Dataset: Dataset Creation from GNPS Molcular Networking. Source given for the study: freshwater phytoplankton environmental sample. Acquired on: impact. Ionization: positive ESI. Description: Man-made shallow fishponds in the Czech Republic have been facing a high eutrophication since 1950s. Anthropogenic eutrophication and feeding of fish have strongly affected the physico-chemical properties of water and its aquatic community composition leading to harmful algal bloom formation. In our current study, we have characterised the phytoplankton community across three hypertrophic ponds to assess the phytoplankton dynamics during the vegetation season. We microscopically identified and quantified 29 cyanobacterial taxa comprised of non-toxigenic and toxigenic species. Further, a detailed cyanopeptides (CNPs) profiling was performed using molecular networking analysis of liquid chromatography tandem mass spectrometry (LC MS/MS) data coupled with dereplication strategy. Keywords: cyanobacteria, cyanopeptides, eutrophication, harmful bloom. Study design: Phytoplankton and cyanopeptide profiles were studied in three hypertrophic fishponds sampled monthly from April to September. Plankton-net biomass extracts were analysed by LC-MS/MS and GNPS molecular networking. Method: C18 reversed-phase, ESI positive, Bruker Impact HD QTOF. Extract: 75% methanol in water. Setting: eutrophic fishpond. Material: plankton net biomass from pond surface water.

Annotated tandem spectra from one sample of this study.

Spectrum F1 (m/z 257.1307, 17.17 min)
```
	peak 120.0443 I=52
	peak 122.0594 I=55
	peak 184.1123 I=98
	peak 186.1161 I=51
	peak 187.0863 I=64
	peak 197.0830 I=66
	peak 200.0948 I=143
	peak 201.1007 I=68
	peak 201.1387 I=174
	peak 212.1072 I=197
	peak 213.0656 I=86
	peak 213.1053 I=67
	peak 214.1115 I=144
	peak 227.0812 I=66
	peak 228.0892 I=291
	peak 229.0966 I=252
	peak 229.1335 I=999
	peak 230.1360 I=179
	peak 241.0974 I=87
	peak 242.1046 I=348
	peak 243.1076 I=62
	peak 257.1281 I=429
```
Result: Ion formula C15H17N2O2+; adduct and structure open. (p = 1.00).
Peak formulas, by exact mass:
  120.0443 = C7H6NO+
  122.0594 = C7H8NO+
  184.1123 = C13H14N+
  187.0863 = C11H11N2O+
  200.0948 = C12H12N2O+•
  201.1387 = C13H17N2+
  212.1072 = C14H14NO+
  213.0656 = C12H9N2O2+
  227.0812 = C13H11N2O2+
  228.0892 = C13H12N2O2+•
  229.0966 = C13H13N2O2+
  229.1335 = C14H17N2O+
  241.0974 = C14H13N2O2+
  242.1046 = C14H14N2O2+•
  257.1281 = C15H17N2O2+ precursor

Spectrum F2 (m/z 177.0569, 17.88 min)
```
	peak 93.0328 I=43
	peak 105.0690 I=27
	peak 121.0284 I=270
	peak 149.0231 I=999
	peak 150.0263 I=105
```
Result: Ion formula C10H9O3+; adduct and structure open. (p = 1.00).
Peak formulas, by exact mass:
  93.0328 = C6H5O+
  121.0284 = C7H5O2+
  149.0231 = C8H5O3+
Ranked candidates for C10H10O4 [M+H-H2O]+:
  Monoethyl phthalate, CCOC(=O)c1ccccc1C(=O)O 0.35
  something else 0.65

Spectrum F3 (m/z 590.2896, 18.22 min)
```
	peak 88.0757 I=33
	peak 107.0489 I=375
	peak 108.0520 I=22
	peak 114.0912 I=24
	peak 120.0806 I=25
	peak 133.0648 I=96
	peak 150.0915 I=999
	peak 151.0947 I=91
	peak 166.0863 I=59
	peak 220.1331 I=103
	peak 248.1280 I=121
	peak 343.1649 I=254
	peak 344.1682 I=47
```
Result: Ion C33H40N3O7+, likely [M+H]+ of C33H39N3O7; structure open. (p = 0.99).
Peak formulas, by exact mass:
  107.0489 = C7H7O+
  133.0648 = C9H9O+
  150.0915 = C9H12NO+
  166.0863 = C9H12NO2+
  220.1331 = C13H18NO2+
  248.1280 = C14H18NO3+
  343.1649 = C19H23N2O4+
Ranked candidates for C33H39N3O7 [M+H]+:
  CCCC(=O)NC(CCc1ccc(O)cc1)C(=O)NC(CCc1ccc(O)cc1)C(=O)NC(Cc1ccccc1)C(=O)O (in silico) 0.21
  something else 0.79

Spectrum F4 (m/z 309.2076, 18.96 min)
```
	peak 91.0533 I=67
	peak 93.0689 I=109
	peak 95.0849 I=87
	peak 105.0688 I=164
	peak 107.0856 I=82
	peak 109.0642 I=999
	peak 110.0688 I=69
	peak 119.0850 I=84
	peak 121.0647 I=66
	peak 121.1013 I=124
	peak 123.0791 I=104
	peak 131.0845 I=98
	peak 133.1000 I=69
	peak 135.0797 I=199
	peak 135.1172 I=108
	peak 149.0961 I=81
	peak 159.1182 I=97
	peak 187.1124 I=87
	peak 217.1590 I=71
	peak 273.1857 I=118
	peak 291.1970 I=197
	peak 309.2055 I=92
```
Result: Ion formula C18H29O4+; adduct and structure open. (p = 0.98).
Peak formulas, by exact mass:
  91.0533 = C7H7+
  93.0689 = C7H9+
  95.0849 = C7H11+
  105.0688 = C8H9+
  107.0856 = C8H11+
  109.0642 = C7H9O+
  119.0850 = C9H11+
  121.0647 = C8H9O+
  121.1013 = C9H13+
  131.0845 = C10H11+
  133.1000 = C10H13+
  135.0797 = C9H11O+
  135.1172 = C10H15+
  149.0961 = C10H13O+
  217.1590 = C15H21O+
  273.1857 = C18H25O2+
  291.1970 = C18H27O3+
  309.2055 = C18H29O4+ precursor

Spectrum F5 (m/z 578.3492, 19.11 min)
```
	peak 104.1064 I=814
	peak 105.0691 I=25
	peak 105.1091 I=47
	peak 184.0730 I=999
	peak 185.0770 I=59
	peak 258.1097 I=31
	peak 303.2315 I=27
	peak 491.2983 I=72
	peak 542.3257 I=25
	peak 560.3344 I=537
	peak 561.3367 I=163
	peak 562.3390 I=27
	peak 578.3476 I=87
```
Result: Ion C28H53NO9P+, likely [M+H]+ of C28H52NO9P; structure open. (p = 0.99).
Peak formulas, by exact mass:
  104.1064 = C5H14NO+
  184.0730 = C5H15NO4P+
  560.3344 = C28H51NO8P+
  578.3476 = C28H53NO9P+ precursor

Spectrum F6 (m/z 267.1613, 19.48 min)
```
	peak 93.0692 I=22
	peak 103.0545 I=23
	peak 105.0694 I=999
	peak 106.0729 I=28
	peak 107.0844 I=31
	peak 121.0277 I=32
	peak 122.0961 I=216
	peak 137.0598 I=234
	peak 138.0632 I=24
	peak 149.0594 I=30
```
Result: Ion C15H23O4+, likely [M+H]+ of C15H22O4; structure open. (p = 0.92).
Peak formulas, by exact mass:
  105.0694 = C8H9+
  137.0598 = C8H9O2+
Ranked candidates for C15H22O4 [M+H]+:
  Gingerol, CCCC(O)CC(=O)CCc1ccc(O)c(OC)c1 0.30
  (4-hydroxy-3-methoxyphenyl)methyl heptanoate, CCCCCCC(=O)OCc1ccc(O)c(OC)c1 0.03
  something else 0.67

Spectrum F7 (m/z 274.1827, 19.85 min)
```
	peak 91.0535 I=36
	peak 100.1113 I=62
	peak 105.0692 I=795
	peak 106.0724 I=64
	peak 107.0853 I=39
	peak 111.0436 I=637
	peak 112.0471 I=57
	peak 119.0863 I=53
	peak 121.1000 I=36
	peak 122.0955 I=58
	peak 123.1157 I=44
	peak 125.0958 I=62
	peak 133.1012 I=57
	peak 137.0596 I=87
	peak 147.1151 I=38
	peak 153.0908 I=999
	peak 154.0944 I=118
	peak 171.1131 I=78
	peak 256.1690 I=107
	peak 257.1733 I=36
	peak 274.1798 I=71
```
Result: Ion formula C17H24NO2+; adduct and structure open. (p = 0.99).
Peak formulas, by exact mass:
  100.1113 = C6H14N+
  105.0692 = C8H9+
  111.0436 = C6H7O2+
  119.0863 = C9H11+
  122.0955 = C8H12N+
  123.1157 = C9H15+
  125.0958 = C8H13O+
  133.1012 = C10H13+
  137.0596 = C8H9O2+
  153.0908 = C9H13O2+
  256.1690 = C17H22NO+
  274.1798 = C17H24NO2+ precursor

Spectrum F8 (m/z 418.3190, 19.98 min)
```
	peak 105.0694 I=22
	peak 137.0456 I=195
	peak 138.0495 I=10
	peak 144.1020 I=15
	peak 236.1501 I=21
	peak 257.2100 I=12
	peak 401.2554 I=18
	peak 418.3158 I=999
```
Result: Fragments are those of a lyso-DGTS or lyso-DGTA betaine lipid. Mass fits LDGTS 12:0, C22H43NO6, as [M+H]+.
Peak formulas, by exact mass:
  105.0694 = C8H9+
  144.1020 = C7H14NO2+
  236.1501 = C10H22NO5+
  257.2100 = C15H29O3+
  418.3158 = C22H44NO6+ precursor

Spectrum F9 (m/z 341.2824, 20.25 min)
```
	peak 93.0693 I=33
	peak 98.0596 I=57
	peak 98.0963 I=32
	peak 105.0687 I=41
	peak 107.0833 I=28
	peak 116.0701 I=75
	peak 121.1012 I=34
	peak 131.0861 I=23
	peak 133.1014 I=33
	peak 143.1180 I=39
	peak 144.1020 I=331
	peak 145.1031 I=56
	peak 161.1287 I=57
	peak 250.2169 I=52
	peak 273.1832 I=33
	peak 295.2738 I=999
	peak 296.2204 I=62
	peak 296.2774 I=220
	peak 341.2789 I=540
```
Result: Ion C19H37N2O3+, likely [M+H]+ of C19H36N2O3; structure open. (p = 0.95).
Peak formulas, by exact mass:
  98.0596 = C5H8NO+
  105.0687 = C8H9+
  116.0701 = C5H10NO2+
  144.1020 = C7H14NO2+
  161.1287 = C7H17N2O2+
  250.2169 = C16H28NO+
  295.2738 = C18H35N2O+
  296.2204 = C17H30NO3+
  341.2789 = C19H37N2O3+ precursor

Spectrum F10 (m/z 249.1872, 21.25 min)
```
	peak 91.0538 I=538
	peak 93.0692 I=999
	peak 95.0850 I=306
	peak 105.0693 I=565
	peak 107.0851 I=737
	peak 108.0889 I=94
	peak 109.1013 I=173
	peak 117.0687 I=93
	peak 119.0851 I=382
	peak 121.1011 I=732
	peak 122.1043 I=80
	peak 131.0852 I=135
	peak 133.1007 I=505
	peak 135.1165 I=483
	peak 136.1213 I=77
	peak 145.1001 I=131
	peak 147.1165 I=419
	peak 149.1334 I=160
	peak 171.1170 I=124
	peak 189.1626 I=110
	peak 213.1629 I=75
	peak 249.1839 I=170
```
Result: Ion formula C16H25O2+; adduct and structure open. (p = 1.00).
Peak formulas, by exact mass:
  91.0538 = C7H7+
  93.0692 = C7H9+
  95.0850 = C7H11+
  105.0693 = C8H9+
  107.0851 = C8H11+
  109.1013 = C8H13+
  119.0851 = C9H11+
  121.1011 = C9H13+
  131.0852 = C10H11+
  133.1007 = C10H13+
  135.1165 = C10H15+
  145.1001 = C11H13+
  147.1165 = C11H15+
  149.1334 = C11H17+
  171.1170 = C13H15+
  189.1626 = C14H21+
  213.1629 = C16H21+
  249.1839 = C16H25O2+ precursor

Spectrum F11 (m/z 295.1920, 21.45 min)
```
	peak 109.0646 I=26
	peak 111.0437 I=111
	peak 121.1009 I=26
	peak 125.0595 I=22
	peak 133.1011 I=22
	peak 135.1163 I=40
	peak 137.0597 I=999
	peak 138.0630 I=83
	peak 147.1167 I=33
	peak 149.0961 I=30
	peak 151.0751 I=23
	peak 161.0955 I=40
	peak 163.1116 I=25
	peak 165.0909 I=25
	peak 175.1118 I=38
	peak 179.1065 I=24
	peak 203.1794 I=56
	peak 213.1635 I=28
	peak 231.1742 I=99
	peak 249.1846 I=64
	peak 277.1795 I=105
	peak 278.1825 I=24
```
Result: Ion formula C17H27O4+; adduct and structure open. (p = 0.99).
Peak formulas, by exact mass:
  111.0437 = C6H7O2+
  135.1163 = C10H15+
  137.0597 = C8H9O2+
  161.0955 = C11H13O+
  203.1794 = C15H23+
  231.1742 = C16H23O+
  249.1846 = C16H25O2+
  277.1795 = C17H25O3+

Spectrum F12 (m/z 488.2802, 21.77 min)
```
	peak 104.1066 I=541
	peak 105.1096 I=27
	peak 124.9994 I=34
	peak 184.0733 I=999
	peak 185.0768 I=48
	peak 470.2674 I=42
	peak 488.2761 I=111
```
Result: LPC 16:4, C24H42NO7P, [M+H]+; lysophosphatidylcholine by its class-specific fragments.
Peak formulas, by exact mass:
  104.1066 = C5H14NO+
  184.0733 = C5H15NO4P+
  470.2674 = C24H41NO6P+
  488.2761 = C24H43NO7P+ precursor
